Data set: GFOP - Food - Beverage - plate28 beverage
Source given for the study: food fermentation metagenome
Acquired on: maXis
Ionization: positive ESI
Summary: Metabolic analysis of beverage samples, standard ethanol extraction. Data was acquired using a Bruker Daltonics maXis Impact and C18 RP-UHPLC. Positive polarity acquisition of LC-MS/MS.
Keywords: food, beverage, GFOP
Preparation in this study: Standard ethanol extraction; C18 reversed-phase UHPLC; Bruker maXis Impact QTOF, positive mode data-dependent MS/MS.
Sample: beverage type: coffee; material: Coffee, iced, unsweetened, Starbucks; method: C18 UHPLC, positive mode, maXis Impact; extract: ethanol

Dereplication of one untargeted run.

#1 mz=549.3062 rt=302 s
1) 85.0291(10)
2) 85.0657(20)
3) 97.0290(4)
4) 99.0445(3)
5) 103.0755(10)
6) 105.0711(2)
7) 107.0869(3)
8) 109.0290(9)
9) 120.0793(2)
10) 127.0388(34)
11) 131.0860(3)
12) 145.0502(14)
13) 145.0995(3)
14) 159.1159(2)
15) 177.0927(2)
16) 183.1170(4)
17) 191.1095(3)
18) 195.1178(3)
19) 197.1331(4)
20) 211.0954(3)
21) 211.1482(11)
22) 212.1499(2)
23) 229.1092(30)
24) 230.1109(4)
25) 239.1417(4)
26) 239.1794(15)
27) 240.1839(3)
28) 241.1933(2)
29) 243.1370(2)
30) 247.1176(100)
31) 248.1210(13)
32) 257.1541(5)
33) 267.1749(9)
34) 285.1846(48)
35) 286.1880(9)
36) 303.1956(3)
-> The ion is C30H45O9+. Class: Prenol lipids. Confidence 0.98.
Ranked candidates for C30H46O10 [M+H-H2O]+: C=C1C2CCC3C4(C)CC(OC5OC(CO)C(O)C(O)C5OC(=O)CC(C)C)CC(C(=O)O)C4CCC3(C2)C1O, p=0.08 | C=C1C2CCC3C4(C)CC(OC5OC(COC(=O)CC(C)C)C(O)C(O)C5O)CC(C(=O)O)C4CCC3(C2)C1O, p=0.06 | something else, p=0.86
Peak assignments: 85.0291 = C4H5O2+ | 85.0657 = C5H9O+ | 103.0755 = C5H11O2+ | 109.0290 = C6H5O2+ | 127.0388 = C6H7O3+ | 145.0502 = C6H9O4+ | 183.1170 = C14H15+ | 197.1331 = C15H17+ | 211.1482 = C16H19+ | 239.1794 = C18H23+ | 247.1176 = C11H19O6+ | 257.1541 = C17H21O2+ | 267.1749 = C19H23O+ | 285.1846 = C19H25O2+

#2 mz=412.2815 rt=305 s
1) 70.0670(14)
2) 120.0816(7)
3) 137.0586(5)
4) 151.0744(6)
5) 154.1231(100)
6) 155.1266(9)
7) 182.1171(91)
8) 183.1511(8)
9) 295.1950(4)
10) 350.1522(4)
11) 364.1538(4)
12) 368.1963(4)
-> C21H38N3O5+; most likely C21H37N3O5 as [M+H]+. No structure assigned. Another ion of the same compound would help confirm this. Confidence 0.92.
Peak assignments: 120.0816 = C8H10N+ | 154.1231 = C9H16NO+ | 182.1171 = C10H16NO2+

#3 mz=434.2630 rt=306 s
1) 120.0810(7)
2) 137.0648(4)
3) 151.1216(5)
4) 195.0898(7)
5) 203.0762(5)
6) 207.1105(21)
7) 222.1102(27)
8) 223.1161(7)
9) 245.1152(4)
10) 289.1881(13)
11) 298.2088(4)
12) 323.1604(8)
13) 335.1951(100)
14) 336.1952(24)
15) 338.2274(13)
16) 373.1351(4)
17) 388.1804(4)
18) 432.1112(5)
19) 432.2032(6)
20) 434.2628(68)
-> C21H37N3NaO5+; most likely C21H37N3O5 as [M+Na]+. No structure assigned. Confidence 0.96.
Peak assignments: 120.0810 = C8H10N+ | 151.1216 = C7H16N2Na+ | 207.1105 = C9H16N2NaO2+ | 222.1102 = C10H17NNaO3+ | 245.1152 = C13H18NaO3+ (loss of C8H19N3O2) | 289.1881 = C15H26N2NaO2+ (loss of C6H11NO3) | 323.1604 = C16H23N2O5+ (loss of C5H14NNa) | 335.1951 = C16H28N2NaO4+ (loss of C5H9NO) | 434.2628 = precursor

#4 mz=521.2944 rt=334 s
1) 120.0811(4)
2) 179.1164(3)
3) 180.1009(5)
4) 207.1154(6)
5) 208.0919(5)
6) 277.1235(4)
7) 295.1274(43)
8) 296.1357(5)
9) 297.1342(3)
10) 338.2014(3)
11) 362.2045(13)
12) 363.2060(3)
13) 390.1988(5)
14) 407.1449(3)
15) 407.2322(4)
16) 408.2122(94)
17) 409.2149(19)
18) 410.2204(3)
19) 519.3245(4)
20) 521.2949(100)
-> C24H42N4NaO7+; most likely C24H42N4O7 as [M+Na]+. No structure assigned. Class: Carboxylic acids and derivatives. Confidence 0.93.
Peak assignments: 277.1235 = C19H17O2+ | 295.1274 = C12H20N2NaO5+ | 362.2045 = C17H29N3NaO4+ (loss of C7H13NO3) | 390.1988 = C18H29N3NaO5+ (loss of C6H13NO2) | 521.2949 = precursor

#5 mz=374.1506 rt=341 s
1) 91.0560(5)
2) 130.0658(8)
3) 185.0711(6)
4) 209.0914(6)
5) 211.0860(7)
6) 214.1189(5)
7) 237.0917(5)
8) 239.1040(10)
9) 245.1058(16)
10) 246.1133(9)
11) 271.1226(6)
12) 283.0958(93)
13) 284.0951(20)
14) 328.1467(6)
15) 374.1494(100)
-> Best ion formula, uncertain: C22H20N3O3+. Confidence 0.83.
Peak assignments: 130.0658 = C9H8N+ | 185.0711 = C11H9N2O+ (loss of C11H11NO2) | 209.0914 = C10H13N2O3+ (loss of C12H7N) | 211.0860 = C13H11N2O+ (loss of C9H9NO2) | 237.0917 = C16H13O2+ (loss of C6H7N3O) | 245.1058 = C14H15NO3+• | 246.1133 = C14H16NO3+ (loss of C8H4N2) | 271.1226 = C19H15N2+ (loss of C3H5NO3) | 283.0958 = C15H13N3O3+• | 284.0951 = C19H12N2O+• | 374.1494 = precursor

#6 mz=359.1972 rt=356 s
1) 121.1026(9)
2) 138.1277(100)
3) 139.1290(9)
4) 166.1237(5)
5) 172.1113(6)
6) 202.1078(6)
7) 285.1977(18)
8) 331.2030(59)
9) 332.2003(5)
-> C20H27N2O4+; most likely C20H26N2O4 as [M+H]+. No structure assigned. Confidence 0.90.
Peak assignments: 138.1277 = C9H16N+ | 166.1237 = C10H16NO+ (loss of C10H11NO3) | 202.1078 = C9H16NO4+ (loss of C11H11N) | 285.1977 = C18H25N2O+ (loss of C2H2O3) | 331.2030 = C19H27N2O3+ (loss of CO)

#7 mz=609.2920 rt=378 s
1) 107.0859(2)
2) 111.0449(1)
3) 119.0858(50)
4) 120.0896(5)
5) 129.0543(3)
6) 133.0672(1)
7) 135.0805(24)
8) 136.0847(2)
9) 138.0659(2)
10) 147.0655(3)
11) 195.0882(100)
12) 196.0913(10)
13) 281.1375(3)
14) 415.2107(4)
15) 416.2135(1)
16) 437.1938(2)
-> No confident match or formula.

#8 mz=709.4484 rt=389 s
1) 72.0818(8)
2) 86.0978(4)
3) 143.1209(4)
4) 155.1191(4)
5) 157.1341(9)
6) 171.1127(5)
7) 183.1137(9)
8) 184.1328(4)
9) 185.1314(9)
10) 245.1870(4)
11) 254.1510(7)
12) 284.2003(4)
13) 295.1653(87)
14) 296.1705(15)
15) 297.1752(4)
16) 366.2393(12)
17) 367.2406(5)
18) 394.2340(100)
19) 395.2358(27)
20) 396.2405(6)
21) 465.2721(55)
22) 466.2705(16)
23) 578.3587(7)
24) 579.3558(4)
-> Unknown.
